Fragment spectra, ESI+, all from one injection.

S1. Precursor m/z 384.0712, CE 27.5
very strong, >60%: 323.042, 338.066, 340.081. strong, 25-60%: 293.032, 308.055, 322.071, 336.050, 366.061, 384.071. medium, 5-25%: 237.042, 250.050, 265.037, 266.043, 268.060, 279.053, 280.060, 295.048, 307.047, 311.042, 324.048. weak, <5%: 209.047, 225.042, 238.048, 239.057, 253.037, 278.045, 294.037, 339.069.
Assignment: Ion C19H14NO8+, likely [M+H]+ of C19H13NO8; structure open. Confidence 0.79.
Annotated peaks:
384.071 precursor
366.061 C19H12NO7+ (H2O lost)
340.081 C18H14NO6+ (CO2 lost)
338.066 C18H12NO6+ (CH2O2 lost)
336.050 C18H10NO6+ (CH4O2 lost)
323.042 C17H9NO6+•
322.071 C18H12NO5+ (CH2O3 lost)
308.055 C17H10NO5+ (C2H4O3 lost)
307.047 C17H9NO5+•
280.060 C16H10NO4+
268.060 C15H10NO4+
250.050 C15H8NO3+

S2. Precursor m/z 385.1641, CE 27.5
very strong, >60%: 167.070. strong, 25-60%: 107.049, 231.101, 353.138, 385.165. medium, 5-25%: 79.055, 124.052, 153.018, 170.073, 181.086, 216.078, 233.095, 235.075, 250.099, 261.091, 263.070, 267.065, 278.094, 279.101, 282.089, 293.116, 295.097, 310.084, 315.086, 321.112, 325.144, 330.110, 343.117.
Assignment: Ion formula C22H25O6+; adduct and structure open. Confidence 0.99.
Annotated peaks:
385.165 precursor
353.138 C21H21O5+ (CH4O lost)
343.117 C19H19O6+ (C3H6 lost)
325.144 C20H21O4+ (C2H4O2 lost)
321.112 C20H17O4+ (C2H8O2 lost)
315.086 C17H15O6+ (C5H10 lost)
295.097 C18H15O4+ (C4H10O2 lost)
282.089 C17H14O4+•
278.094 C18H14O3+•
267.065 C16H11O4+
235.075 C16H11O2+
233.095 C17H13O+
231.101 C14H15O3+
181.086 C10H13O3+
170.073 C12H10O+•
167.070 C9H11O3+
153.018 C7H5O4+
107.049 C7H7O+
79.055 C6H7+

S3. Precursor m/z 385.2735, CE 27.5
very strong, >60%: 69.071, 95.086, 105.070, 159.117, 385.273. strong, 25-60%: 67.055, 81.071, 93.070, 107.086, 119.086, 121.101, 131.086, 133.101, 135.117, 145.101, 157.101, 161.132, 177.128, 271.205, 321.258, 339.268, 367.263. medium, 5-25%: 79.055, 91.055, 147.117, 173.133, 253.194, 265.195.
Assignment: Ion formula C25H37O3+; adduct and structure open. Confidence 1.00.
Annotated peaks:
385.273 precursor
367.263 C25H35O2+ (H2O lost)
339.268 C24H35O+ (CH2O2 lost)
321.258 C24H33+ (CH2O2 + H2O lost)
271.205 C19H27O+
265.195 C20H25+
177.128 C12H17O+
173.133 C13H17+
161.132 C12H17+
159.117 C12H15+
157.101 C12H13+
147.117 C11H15+
145.101 C11H13+
135.117 C10H15+
133.101 C10H13+
131.086 C10H11+
121.101 C9H13+
119.086 C9H11+
107.086 C8H11+
105.070 C8H9+
95.086 C7H11+
93.070 C7H9+
91.055 C7H7+
81.071 C6H9+
79.055 C6H7+
69.071 C5H9+
67.055 C5H7+

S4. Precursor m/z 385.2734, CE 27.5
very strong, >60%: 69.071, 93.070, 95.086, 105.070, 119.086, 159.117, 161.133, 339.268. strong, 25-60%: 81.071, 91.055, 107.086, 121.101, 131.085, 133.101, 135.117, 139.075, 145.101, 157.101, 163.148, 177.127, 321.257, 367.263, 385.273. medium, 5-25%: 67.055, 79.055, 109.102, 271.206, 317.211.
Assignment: Ion formula C25H37O3+; adduct and structure open. Confidence 1.00.
Annotated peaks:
385.273 precursor
367.263 C25H35O2+ (H2O lost)
339.268 C24H35O+ (CH2O2 lost)
321.257 C24H33+ (CH2O2 + H2O lost)
317.211 C20H29O3+ (C5H8 lost)
271.206 C19H27O+
177.127 C12H17O+
163.148 C12H19+
161.133 C12H17+
159.117 C12H15+
157.101 C12H13+
145.101 C11H13+
139.075 C8H11O2+
135.117 C10H15+
133.101 C10H13+
131.085 C10H11+
121.101 C9H13+
119.086 C9H11+
109.102 C8H13+
107.086 C8H11+
105.070 C8H9+
95.086 C7H11+
93.070 C7H9+
91.055 C7H7+
81.071 C6H9+
79.055 C6H7+
69.071 C5H9+
67.055 C5H7+

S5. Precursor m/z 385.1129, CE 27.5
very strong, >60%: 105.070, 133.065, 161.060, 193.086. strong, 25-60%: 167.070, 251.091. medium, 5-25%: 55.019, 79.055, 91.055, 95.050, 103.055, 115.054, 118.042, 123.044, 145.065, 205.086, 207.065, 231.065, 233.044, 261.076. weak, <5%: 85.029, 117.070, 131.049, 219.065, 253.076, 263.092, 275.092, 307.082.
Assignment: Ion C17H21O10+, likely [M+H]+ of C17H20O10; structure open. Confidence 0.95.
Annotated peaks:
307.082 C15H15O7+ (C2H6O3 lost)
261.076 C14H13O5+
251.091 C13H15O5+
233.044 C12H9O5+
231.065 C13H11O4+
219.065 C12H11O4+
207.065 C11H11O4+
205.086 C12H13O3+
193.086 C11H13O3+
167.070 C9H11O3+
161.060 C10H9O2+
145.065 C10H9O+
133.065 C9H9O+
131.049 C9H7O+
123.044 C7H7O2+
117.070 C9H9+
115.054 C9H7+
105.070 C8H9+
103.055 C8H7+
95.050 C6H7O+
91.055 C7H7+
85.029 C4H5O2+
79.055 C6H7+
55.019 C3H3O+

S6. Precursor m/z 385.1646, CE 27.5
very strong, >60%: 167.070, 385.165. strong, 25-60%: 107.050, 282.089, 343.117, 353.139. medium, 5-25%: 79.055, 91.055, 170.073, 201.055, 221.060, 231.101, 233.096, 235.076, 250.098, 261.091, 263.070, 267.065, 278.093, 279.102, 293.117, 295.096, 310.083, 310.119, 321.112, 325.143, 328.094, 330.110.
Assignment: Ion formula C22H25O6+; adduct and structure open. Confidence 0.99.
Annotated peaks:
385.165 precursor
353.139 C21H21O5+ (CH4O lost)
343.117 C19H19O6+ (C3H6 lost)
328.094 C18H16O6+•
325.143 C20H21O4+ (C2H4O2 lost)
321.112 C20H17O4+ (C2H8O2 lost)
310.083 C18H14O5+•
295.096 C18H15O4+ (C4H10O2 lost)
293.117 C19H17O3+ (C3H8O3 lost)
282.089 C17H14O4+•
279.102 C18H15O3+
278.093 C18H14O3+•
267.065 C16H11O4+
235.076 C16H11O2+
233.096 C17H13O+
231.101 C14H15O3+
221.060 C15H9O2+
201.055 C12H9O3+
167.070 C9H11O3+
107.050 C7H7O+
91.055 C7H7+
79.055 C6H7+

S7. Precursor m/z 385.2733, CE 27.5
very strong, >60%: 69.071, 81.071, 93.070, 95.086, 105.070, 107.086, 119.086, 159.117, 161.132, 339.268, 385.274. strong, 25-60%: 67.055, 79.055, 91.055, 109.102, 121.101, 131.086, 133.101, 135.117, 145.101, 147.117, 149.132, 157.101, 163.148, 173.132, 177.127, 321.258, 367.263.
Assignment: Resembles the [M+H-H2O]+ spectrum of Methyl Deoxycholate (COC(=O)CCC(C)C1CCC2C3CCC4CC(O)CCC4(C)C3CC(O)C12C, m/z 389.3050); the precursor differs by -H4. That gives C25H37O3+. Treat the relationship as a lead only.
Annotated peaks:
385.274 precursor
367.263 C25H35O2+ (H2O lost)
339.268 C24H35O+ (CH2O2 lost)
321.258 C24H33+ (CH2O2 + H2O lost)
173.132 C13H17+
163.148 C12H19+
161.132 C12H17+
159.117 C12H15+
157.101 C12H13+
149.132 C11H17+
147.117 C11H15+
145.101 C11H13+
135.117 C10H15+
133.101 C10H13+
131.086 C10H11+
121.101 C9H13+
119.086 C9H11+
109.102 C8H13+
107.086 C8H11+
105.070 C8H9+
95.086 C7H11+
93.070 C7H9+
91.055 C7H7+
81.071 C6H9+
79.055 C6H7+
69.071 C5H9+
67.055 C5H7+

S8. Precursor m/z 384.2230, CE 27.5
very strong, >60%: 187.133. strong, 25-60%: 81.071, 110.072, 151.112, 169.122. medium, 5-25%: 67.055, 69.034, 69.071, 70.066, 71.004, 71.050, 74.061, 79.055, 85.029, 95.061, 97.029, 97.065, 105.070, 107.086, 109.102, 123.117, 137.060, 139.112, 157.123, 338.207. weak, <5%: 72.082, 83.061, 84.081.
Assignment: Ion C16H34NO9+, likely [M+NH4]+ of C16H30O9; structure open. Confidence 0.96.
Annotated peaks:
187.133 C10H19O3+
169.122 C10H17O2+
157.123 C9H17O2+
151.112 C10H15O+
139.112 C9H15O+
137.060 C8H9O2+
123.117 C9H15+
109.102 C8H13+
107.086 C8H11+
105.070 C8H9+
97.065 C6H9O+
97.029 C5H5O2+
85.029 C4H5O2+
81.071 C6H9+
79.055 C6H7+
71.050 C4H7O+
69.071 C5H9+
69.034 C4H5O+
67.055 C5H7+

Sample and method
Study organism: Liriodendron chinense
Mass spectrometer: Q Exactive
Title: Reference metabolome of Liriodendron chinense, several tissues, redundant spectra removed
